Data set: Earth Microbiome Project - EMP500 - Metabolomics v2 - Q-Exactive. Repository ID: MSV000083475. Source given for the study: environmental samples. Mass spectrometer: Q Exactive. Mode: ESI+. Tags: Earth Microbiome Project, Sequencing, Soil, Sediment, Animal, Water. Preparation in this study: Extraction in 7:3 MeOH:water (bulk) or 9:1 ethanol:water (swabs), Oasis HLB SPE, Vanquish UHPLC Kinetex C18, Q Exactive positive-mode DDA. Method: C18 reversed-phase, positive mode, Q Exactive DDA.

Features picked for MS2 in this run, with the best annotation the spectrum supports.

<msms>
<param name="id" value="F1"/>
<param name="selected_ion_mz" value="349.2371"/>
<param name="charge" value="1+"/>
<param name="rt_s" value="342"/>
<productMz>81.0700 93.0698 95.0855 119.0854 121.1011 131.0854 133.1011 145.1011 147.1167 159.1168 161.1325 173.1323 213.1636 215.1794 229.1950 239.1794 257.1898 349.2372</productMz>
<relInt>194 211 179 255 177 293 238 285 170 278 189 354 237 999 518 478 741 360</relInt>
<ion>"C6H9+" "C7H9+" "C7H11+" "C9H11+" "C9H13+" "C10H11+" "C10H13+" "" "C11H15+" "C12H15+" "C12H17+" "C13H17+" "C16H21+" "C16H23+" "C17H25+" "C18H23+" "C18H25O+ loss of C3H8O3" "C21H33O4+ (precursor)"</ion>
</msms>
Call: The ion is C21H33O4+. Estimated probability 1.00.

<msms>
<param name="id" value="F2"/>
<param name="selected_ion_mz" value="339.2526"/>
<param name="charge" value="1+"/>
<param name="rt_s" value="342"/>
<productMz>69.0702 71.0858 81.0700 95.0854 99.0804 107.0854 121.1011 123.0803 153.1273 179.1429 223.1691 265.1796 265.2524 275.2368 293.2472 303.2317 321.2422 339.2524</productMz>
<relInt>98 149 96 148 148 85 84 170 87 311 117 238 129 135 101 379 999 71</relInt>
<ion>"" "" "C6H9+" "C7H11+" "C6H11O+" "C8H11+" "C9H13+" "C8H11O+" "C10H17O+" "C12H19O+" "C14H23O2+" "C16H25O3+ loss of C4H10O" "" "C19H31O+ loss of CH2O2 + H2O" "C19H33O2+ loss of CH2O2" "C20H31O2+ loss of 2 H2O" "C20H33O3+ loss of H2O" "C20H35O4+ (precursor)"</ion>
</msms>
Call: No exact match. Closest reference: FA 18:2;O ([M+H]+ 297.2424), shifted by +42.0106 (+C2H2O). 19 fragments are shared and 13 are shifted. So [M+H]+ of C20H34O4. Treat the relationship as a lead only.

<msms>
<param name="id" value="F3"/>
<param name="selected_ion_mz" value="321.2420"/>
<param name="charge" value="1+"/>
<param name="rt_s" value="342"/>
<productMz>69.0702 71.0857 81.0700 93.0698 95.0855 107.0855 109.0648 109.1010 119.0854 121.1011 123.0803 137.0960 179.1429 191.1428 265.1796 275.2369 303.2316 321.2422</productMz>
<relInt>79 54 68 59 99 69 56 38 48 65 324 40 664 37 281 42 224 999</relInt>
<ion>"C5H9+" "C5H11+" "C6H9+" "C7H9+" "C7H11+" "C8H11+" "C7H9O+" "C8H13+" "C9H11+" "C9H13+" "C8H11O+" "C9H13O+" "C12H19O+" "C13H19O+" "C16H25O3+ loss of C4H8" "C19H31O+ loss of CH2O2" "C20H31O2+ loss of H2O" "C20H33O3+ (precursor)"</ion>
</msms>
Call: The ion is C20H33O3+. Estimated probability 1.00. Co-elutes with F2, which gives this ion as a fragment: possibly formed in the source.

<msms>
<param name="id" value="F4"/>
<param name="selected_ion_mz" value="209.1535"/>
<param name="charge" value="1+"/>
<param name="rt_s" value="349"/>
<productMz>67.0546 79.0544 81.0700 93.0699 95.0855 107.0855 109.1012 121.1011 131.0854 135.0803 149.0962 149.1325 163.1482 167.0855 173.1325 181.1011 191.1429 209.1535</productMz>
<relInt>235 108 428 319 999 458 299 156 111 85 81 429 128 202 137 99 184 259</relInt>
<ion>"C5H7+" "C6H7+" "C6H9+" "C7H9+" "C7H11+" "C8H11+" "C8H13+" "C9H13+ loss of C4H8O2" "C10H11+ loss of C3H10O2" "C9H11O+ loss of C4H10O" "C10H13O+ loss of C3H8O" "C11H17+ loss of C2H4O2" "C12H19+ loss of CH2O2" "" "C13H17+ loss of 2 H2O" "" "C13H19O+ loss of H2O" "C13H21O2+ (precursor)"</ion>
</msms>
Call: The ion is C13H21O2+. Estimated probability 1.00.

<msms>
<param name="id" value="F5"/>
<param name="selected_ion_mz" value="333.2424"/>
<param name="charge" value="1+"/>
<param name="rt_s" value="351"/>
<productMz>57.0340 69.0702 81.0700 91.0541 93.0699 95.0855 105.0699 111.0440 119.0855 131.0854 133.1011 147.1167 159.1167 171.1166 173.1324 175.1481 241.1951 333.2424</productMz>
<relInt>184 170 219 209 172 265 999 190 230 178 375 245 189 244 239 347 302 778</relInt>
<ion>"C3H5O+" "C5H9+" "C6H9+" "C7H7+" "C7H9+" "C7H11+" "C8H9+" "C6H7O2+" "C9H11+" "C10H11+" "C10H13+" "C11H15+" "C12H15+" "C13H15+" "C13H17+" "C13H19+" "C18H25+ loss of C3H8O3" "C21H33O3+ (precursor)"</ion>
</msms>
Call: The ion is C21H33O3+. Estimated probability 0.99.

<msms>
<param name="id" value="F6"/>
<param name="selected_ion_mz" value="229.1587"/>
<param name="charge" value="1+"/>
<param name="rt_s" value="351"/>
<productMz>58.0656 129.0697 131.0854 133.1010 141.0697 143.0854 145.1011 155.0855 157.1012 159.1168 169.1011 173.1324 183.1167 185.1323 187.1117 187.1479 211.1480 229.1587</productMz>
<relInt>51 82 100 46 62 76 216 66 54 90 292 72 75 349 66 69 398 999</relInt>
<ion>"" "C10H9+" "C10H11+ loss of C6H10O" "C10H13+ loss of C6H8O" "C11H9+ loss of C5H12O" "C11H11+ loss of C5H10O" "" "C12H11+ loss of C4H10O" "C12H13+ loss of C4H8O" "C12H15+ loss of C4H6O" "C13H13+ loss of C3H8O" "C13H17+ loss of C3H4O" "C14H15+ loss of C2H6O" "C14H17+ loss of C2H4O" "C13H15O+ loss of C3H6" "C14H19+ loss of C2H2O" "C16H19+ loss of H2O" "C16H21O+ (precursor)"</ion>
</msms>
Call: The ion is C16H21O+. Estimated probability 1.00.

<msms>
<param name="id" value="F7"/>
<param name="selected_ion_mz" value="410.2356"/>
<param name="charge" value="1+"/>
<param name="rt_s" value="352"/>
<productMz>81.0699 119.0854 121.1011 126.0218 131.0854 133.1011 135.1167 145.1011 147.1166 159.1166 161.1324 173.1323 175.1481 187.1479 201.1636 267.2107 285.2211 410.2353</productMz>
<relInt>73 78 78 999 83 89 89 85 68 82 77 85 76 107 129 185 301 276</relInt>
<ion>"C6H9+" "C9H11+" "C9H13+" "C2H8NO3S+" "C10H11+" "C10H13+" "C10H15+" "" "C11H15+" "C12H15+" "C12H17+" "C13H17+" "C13H19+" "C14H19+" "C15H21+" "C20H27+" "C20H29O+" "C22H36NO4S+ (precursor)"</ion>
</msms>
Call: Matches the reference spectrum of FA 20:5 amide of taurine: C22H35NO4S, ion [M+H]+. The chain is known only by its carbons and double bonds.

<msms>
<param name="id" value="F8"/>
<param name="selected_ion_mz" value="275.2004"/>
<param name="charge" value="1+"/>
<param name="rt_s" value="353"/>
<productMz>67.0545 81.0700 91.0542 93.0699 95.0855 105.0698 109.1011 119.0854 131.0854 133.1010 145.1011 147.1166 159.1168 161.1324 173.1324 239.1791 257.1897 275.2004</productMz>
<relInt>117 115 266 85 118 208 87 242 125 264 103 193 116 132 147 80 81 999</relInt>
<ion>"C5H7+" "C6H9+" "C7H7+" "C7H9+" "C7H11+" "C8H9+" "C8H13+" "C9H11+" "C10H11+" "C10H13+" "" "C11H15+" "C12H15+" "C12H17+" "C13H17+" "C18H23+ loss of 2 H2O" "C18H25O+ loss of H2O" "C18H27O2+ (precursor)"</ion>
</msms>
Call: The ion is C18H27O2+. Class: Fatty Acyls. Estimated probability 1.00.

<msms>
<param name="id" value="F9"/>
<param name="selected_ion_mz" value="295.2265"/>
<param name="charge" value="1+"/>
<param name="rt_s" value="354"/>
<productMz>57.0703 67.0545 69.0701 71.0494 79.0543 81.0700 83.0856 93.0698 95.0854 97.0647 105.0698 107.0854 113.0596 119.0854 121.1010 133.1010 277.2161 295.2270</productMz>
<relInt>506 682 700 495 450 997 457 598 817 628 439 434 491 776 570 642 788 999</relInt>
<ion>"C4H9+" "C5H7+" "C5H9+" "C4H7O+" "C6H7+" "C6H9+" "C6H11+" "C7H9+" "C7H11+" "C6H9O+" "C8H9+" "C8H11+" "C6H9O2+" "C9H11+" "C9H13+" "C10H13+" "C18H29O2+ loss of H2O" "C18H31O3+ (precursor)"</ion>
</msms>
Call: The ion is C18H31O3+. Estimated probability 1.00.

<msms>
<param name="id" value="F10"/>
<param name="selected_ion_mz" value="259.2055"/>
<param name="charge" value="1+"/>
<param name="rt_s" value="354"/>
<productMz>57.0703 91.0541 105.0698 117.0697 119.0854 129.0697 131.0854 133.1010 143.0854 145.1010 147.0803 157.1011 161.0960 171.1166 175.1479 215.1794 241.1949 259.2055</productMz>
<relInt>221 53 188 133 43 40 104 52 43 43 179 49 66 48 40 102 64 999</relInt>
<ion>"C4H9+" "C7H7+" "C8H9+" "C9H9+" "C9H11+" "C10H9+" "C10H11+" "C10H13+" "C11H11+" "" "C10H11O+" "C12H13+" "C11H13O+ loss of C7H14" "C13H15+ loss of C5H12O" "C13H19+ loss of C5H8O" "C16H23+ loss of C2H4O" "C18H25+ loss of H2O" "C18H27O+ (precursor)"</ion>
</msms>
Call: The ion is C18H27O+. Estimated probability 1.00.

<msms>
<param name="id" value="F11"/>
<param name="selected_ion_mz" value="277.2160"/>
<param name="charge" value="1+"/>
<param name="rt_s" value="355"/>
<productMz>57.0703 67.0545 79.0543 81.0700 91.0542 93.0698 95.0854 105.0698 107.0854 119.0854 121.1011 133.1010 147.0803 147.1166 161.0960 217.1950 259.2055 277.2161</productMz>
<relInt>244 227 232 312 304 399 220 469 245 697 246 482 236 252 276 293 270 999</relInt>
<ion>"C4H9+" "C5H7+" "C6H7+" "C6H9+" "C7H7+" "C7H9+" "C7H11+" "C8H9+" "C8H11+" "C9H11+" "C9H13+" "C10H13+" "C10H11O+" "C11H15+" "C11H13O+" "C16H25+ loss of C2H4O2" "C18H27O+ loss of H2O" "C18H29O2+ (precursor)"</ion>
</msms>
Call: The ion is C18H29O2+. Estimated probability 1.00.

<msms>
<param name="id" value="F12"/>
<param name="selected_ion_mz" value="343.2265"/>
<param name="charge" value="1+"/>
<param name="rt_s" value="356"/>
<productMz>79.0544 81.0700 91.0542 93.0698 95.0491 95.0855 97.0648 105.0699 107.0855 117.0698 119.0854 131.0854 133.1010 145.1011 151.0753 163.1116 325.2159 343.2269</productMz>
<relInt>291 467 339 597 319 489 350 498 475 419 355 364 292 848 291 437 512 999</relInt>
<ion>"C6H7+" "C6H9+" "C7H7+" "C7H9+" "C6H7O+" "C7H11+" "C6H9O+" "C8H9+" "C8H11+" "C9H9+" "C9H11+" "C10H11+" "C10H13+" "" "C9H11O2+" "C11H15O+" "C22H29O2+ loss of H2O" "C22H31O3+ (precursor)"</ion>
</msms>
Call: The ion is C22H31O3+. Estimated probability 1.00.

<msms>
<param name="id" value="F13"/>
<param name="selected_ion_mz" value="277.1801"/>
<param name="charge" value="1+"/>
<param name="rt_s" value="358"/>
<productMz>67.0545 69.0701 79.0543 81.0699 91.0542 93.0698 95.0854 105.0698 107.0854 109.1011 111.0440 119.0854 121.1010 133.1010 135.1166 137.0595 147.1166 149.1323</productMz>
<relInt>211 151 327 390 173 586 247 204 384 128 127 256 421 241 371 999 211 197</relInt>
<ion>"C5H7+" "C5H9+" "C6H7+" "C6H9+" "C7H7+" "C7H9+" "C7H11+" "C8H9+" "C8H11+" "C8H13+" "C6H7O2+" "C9H11+" "C9H13+" "C10H13+" "C10H15+" "C8H9O2+" "C11H15+" ""</ion>
</msms>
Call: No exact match. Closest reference: FA 18:4;O ([M+H-H2O]+ 275.2006), shifted by +1.9793 (+O -CH2). 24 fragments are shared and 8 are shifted. Ion formula C17H25O3+. The link is tentative.

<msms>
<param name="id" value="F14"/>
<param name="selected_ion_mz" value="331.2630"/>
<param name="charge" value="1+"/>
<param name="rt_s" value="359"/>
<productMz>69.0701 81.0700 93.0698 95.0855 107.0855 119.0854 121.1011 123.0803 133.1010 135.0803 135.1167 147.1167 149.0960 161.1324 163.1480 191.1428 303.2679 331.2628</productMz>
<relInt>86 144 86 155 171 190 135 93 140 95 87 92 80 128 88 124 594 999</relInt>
<ion>"C5H9+" "C6H9+" "C7H9+" "C7H11+" "C8H11+" "C9H11+" "C9H13+" "C8H11O+" "C10H13+" "C9H11O+" "C10H15+" "C11H15+" "C10H13O+" "C12H17+" "C12H19+" "C13H19O+" "C21H35O+ loss of CO" "C22H35O2+ (precursor)"</ion>
</msms>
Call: The ion is C22H35O2+. Estimated probability 1.00.

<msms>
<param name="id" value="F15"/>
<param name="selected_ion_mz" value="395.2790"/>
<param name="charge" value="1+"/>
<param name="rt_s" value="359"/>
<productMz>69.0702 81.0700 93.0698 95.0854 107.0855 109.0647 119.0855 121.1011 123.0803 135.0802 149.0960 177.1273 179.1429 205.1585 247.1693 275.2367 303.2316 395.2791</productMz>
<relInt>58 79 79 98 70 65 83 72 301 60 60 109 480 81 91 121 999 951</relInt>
<ion>"C5H9+" "C6H9+" "C7H9+" "C7H11+" "C8H11+" "C7H9O+" "C9H11+" "C9H13+" "C8H11O+" "C9H11O+" "C10H13O+" "C12H17O+" "C12H19O+" "C14H21O+" "C16H23O2+" "C19H31O+" "C20H31O2+ loss of C3H8O3" "C23H39O5+ (precursor)"</ion>
</msms>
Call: Ion C23H39O5+, likely [M+H]+ of C23H38O5; structure open. Estimated probability 0.87.
Candidates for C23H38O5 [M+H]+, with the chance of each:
- CCCCCc1oc(C=CCCCCCCC(=O)OCC(O)CO)c(C)c1C (in silico) (12%)
- not listed (88%)

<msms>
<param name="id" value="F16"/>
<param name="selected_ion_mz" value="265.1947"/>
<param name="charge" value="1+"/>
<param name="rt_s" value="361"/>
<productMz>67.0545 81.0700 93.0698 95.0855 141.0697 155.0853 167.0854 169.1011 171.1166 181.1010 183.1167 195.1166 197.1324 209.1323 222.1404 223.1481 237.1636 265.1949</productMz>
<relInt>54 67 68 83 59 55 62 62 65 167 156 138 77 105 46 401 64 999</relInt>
<ion>"C5H7+" "C6H9+" "C7H9+" "C7H11+" "C11H9+" "C12H11+" "C13H11+ loss of C7H14" "C13H13+ loss of C7H12" "C13H15+ loss of C7H10" "C14H13+ loss of C6H12" "C14H15+ loss of C6H10" "C15H15+ loss of C5H10" "C15H17+ loss of C5H8" "C16H17+ loss of C4H8" "C17H18+•" "C17H19+ loss of C3H6" "C18H21+ loss of C2H4" "C20H25+ (precursor)"</ion>
</msms>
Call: The ion is C20H25+. Estimated probability 0.99.

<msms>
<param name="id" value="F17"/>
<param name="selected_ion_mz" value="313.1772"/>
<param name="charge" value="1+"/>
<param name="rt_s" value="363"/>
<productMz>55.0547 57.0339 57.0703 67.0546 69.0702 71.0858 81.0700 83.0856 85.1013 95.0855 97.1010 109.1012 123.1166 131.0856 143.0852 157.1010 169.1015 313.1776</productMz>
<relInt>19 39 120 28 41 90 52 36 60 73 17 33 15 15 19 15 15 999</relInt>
<ion>"C4H7+" "C3H5O+" "C4H9+" "C5H7+" "C5H9+" "C5H11+" "C6H9+" "C6H11+" "C6H13+" "C7H11+" "C7H13+" "C8H13+" "C9H15+" "C10H11+" "C11H11+" "C12H13+" "C13H13+" "C18H26NaO3+ (precursor)"</ion>
</msms>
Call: The ion is C18H26NaO3+. This ion alone may not settle the call. Estimated probability 0.97.

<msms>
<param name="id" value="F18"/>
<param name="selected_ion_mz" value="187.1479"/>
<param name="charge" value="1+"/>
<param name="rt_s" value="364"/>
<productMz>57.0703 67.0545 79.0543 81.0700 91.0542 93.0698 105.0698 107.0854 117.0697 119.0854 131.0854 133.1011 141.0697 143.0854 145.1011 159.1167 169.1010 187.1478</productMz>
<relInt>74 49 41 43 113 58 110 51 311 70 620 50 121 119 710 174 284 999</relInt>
<ion>"C4H9+" "C5H7+" "C6H7+" "C6H9+" "C7H7+ loss of C7H12" "C7H9+ loss of C7H10" "C8H9+ loss of C6H10" "C8H11+ loss of C6H8" "C9H9+ loss of C5H10" "C9H11+ loss of C5H8" "C10H11+ loss of C4H8" "C10H13+ loss of C4H6" "" "C11H11+ loss of C3H8" "" "C12H15+ loss of C2H4" "" "C14H19+ (precursor)"</ion>
</msms>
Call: The ion is C14H19+. Estimated probability 0.99.

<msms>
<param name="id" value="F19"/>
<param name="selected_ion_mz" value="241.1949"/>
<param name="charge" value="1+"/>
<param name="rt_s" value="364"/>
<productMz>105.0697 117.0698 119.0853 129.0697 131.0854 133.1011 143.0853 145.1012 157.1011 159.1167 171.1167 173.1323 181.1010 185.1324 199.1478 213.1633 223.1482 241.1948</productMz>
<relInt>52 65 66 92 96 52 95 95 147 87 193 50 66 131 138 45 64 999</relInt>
<ion>"C8H9+" "C9H9+" "C9H11+" "C10H9+" "C10H11+" "C10H13+" "C11H11+ loss of C7H14" "" "C12H13+ loss of C6H12" "C12H15+ loss of C6H10" "C13H15+ loss of C5H10" "C13H17+ loss of C5H8" "" "C14H17+ loss of C4H8" "C15H19+ loss of C3H6" "C16H21+ loss of C2H4" "" "C18H25+ (precursor)"</ion>
</msms>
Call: The ion is C18H25+. Estimated probability 1.00.

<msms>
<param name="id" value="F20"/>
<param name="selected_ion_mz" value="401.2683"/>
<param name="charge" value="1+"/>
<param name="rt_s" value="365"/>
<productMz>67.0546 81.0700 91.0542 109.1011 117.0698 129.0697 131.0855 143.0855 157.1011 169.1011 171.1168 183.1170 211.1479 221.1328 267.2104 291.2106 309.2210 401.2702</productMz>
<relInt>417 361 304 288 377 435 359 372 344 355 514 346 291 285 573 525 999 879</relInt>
<ion>"C5H7+" "C6H9+" "C7H7+" "C8H13+" "C9H9+" "C10H9+" "C10H11+" "C11H11+" "C12H13+" "C13H13+" "C13H15+" "C14H15+" "C16H19+" "" "C20H27+" "C22H27+" "C22H29O+ loss of C3H8O3" "C25H37O4+ (precursor)"</ion>
</msms>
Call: The ion is C25H37O4+. Estimated probability 1.00.

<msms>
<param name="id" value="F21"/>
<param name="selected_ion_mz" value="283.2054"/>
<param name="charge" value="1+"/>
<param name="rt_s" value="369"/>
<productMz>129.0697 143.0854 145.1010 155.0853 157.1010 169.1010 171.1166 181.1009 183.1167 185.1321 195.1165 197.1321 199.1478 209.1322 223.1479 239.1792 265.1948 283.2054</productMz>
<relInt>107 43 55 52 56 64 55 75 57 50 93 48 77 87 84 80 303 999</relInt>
<ion>"C10H9+" "C11H11+" "" "C12H11+" "C12H13+" "C13H13+" "C13H15+" "C14H13+" "C14H15+" "C14H17+ loss of C6H10O" "C15H15+ loss of C5H12O" "C15H17+ loss of C5H10O" "C15H19+ loss of C5H8O" "C16H17+ loss of C4H10O" "C17H19+ loss of C3H8O" "C18H23+ loss of C2H4O" "C20H25+ loss of H2O" "C20H27O+ (precursor)"</ion>
</msms>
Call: The ion is C20H27O+. Estimated probability 0.99.

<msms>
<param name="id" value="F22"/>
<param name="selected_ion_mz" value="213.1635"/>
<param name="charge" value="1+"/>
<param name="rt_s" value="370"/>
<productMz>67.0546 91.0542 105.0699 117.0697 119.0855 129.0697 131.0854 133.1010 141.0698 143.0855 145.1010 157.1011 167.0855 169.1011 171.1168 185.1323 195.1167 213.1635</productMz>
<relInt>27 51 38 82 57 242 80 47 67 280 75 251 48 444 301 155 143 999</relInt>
<ion>"C5H7+" "C7H7+" "C8H9+" "C9H9+ loss of C7H12" "C9H11+ loss of C7H10" "C10H9+ loss of C6H12" "C10H11+ loss of C6H10" "C10H13+ loss of C6H8" "C11H9+ loss of C5H12" "C11H11+ loss of C5H10" "" "C12H13+ loss of C4H8" "" "C13H13+ loss of C3H8" "C13H15+ loss of C3H6" "C14H17+ loss of C2H4" "" "C16H21+ (precursor)"</ion>
</msms>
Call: The ion is C16H21+. Estimated probability 1.00.

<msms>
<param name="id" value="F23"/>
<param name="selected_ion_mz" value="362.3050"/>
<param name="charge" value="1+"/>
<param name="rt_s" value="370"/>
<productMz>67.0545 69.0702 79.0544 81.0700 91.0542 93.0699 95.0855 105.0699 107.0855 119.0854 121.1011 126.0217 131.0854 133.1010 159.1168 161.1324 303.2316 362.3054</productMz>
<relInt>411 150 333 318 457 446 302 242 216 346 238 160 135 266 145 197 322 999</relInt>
<ion>"C5H7+" "C5H9+" "C6H7+" "C6H9+" "C7H7+" "C7H9+" "C7H11+" "C8H9+" "C8H11+" "C9H11+" "C9H13+" "" "C10H11+" "C10H13+" "C12H15+" "C12H17+" "C20H31O2+ loss of C3H9N" "C23H40NO2+ (precursor)"</ion>
</msms>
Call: Ion C23H40NO2+, likely [M]+ of C23H40NO2; structure open. Estimated probability 0.95.

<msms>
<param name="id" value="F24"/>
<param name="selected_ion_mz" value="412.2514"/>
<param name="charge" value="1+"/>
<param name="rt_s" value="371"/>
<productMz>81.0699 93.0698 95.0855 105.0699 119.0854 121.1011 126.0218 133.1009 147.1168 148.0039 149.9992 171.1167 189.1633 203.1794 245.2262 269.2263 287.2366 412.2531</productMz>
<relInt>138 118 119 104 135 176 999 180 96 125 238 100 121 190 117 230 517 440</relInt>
<ion>"C6H9+" "C7H9+" "C7H11+" "C8H9+" "C9H11+" "C9H13+" "C2H8NO3S+" "C10H13+" "C11H15+" "" "" "C13H15+" "C14H21+" "C15H23+" "C18H29+" "C20H29+" "C20H31O+" "C22H38NO4S+ (precursor)"</ion>
</msms>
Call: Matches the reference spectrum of FA 20:4 amide of taurine: C22H37NO4S, ion [M+H]+. Double-bond position and branching are not determined.

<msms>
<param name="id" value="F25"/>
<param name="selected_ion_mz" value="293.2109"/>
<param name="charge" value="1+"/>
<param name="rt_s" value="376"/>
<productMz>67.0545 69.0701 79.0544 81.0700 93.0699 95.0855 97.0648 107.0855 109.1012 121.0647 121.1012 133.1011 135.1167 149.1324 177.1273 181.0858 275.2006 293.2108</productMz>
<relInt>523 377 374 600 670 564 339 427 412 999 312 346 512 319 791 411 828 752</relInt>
<ion>"C5H7+" "C5H9+" "C6H7+" "C6H9+" "C7H9+" "C7H11+" "C6H9O+" "C8H11+" "C8H13+" "C8H9O+" "C9H13+" "C10H13+" "C10H15+" "C11H17+" "C12H17O+" "C10H13O3+" "C18H27O2+ loss of H2O" "C18H29O3+ (precursor)"</ion>
</msms>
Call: The ion is C18H29O3+. Estimated probability 1.00.

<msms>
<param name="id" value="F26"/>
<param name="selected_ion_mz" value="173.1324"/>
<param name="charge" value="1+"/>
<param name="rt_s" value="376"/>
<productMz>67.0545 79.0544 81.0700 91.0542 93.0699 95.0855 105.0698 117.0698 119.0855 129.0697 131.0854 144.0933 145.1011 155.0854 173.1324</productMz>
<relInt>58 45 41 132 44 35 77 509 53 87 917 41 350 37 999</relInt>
<ion>"C5H7+" "C6H7+ loss of C7H10" "C6H9+ loss of C7H8" "C7H7+ loss of C6H10" "C7H9+ loss of C6H8" "" "C8H9+ loss of C5H8" "C9H9+ loss of C4H8" "C9H11+ loss of C4H6" "C10H9+ loss of C3H8" "C10H11+ loss of C3H6" "" "" "" "C13H17+ (precursor)"</ion>
</msms>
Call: The ion is C13H17+. Estimated probability 0.99.

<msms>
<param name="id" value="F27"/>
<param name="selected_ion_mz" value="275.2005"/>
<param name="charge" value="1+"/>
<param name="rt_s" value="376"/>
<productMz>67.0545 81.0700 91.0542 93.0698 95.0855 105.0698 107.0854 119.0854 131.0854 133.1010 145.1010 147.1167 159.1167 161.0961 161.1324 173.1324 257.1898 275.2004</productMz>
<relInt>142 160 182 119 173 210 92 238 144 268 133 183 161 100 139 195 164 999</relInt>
<ion>"C5H7+" "C6H9+" "C7H7+" "C7H9+" "C7H11+" "C8H9+" "C8H11+" "C9H11+" "C10H11+" "C10H13+" "" "C11H15+" "C12H15+" "C11H13O+" "C12H17+" "C13H17+" "C18H25O+ loss of H2O" "C18H27O2+ (precursor)"</ion>
</msms>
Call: The ion is C18H27O2+. Estimated probability 1.00.

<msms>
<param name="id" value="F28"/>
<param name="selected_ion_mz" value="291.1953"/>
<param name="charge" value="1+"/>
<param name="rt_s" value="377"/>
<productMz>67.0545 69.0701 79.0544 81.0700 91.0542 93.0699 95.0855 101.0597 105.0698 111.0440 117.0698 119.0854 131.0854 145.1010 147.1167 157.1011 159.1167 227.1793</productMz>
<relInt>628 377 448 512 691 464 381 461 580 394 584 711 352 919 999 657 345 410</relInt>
<ion>"C5H7+" "C5H9+" "C6H7+" "C6H9+" "C7H7+" "C7H9+" "C7H11+" "" "C8H9+" "C6H7O2+" "C9H9+" "C9H11+" "C10H11+" "" "C11H15+" "C12H13+" "C12H15+" ""</ion>
</msms>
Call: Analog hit: FA 18:4;O | [M+H-H2O]+ | delta +15.9949 | +O. (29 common, 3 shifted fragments) Ion formula C18H27O3+. Treat the relationship as a lead only.

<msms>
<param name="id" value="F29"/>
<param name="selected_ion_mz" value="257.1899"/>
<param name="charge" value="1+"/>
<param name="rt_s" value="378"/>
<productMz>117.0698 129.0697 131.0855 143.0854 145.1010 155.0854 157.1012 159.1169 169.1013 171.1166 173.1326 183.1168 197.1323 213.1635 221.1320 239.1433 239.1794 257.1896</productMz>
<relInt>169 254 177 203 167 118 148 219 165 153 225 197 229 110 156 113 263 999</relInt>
<ion>"C9H9+" "C10H9+" "C10H11+" "C11H11+" "" "C12H11+" "C12H13+" "C12H15+ loss of C6H10O" "C13H13+ loss of C5H12O" "C13H15+ loss of C5H10O" "C13H17+ loss of C5H8O" "C14H15+ loss of C4H10O" "C15H17+ loss of C3H8O" "C16H21+ loss of C2H4O" "" "" "C18H23+ loss of H2O" "C18H25O+ (precursor)"</ion>
</msms>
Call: The ion is C18H25O+. Estimated probability 1.00.
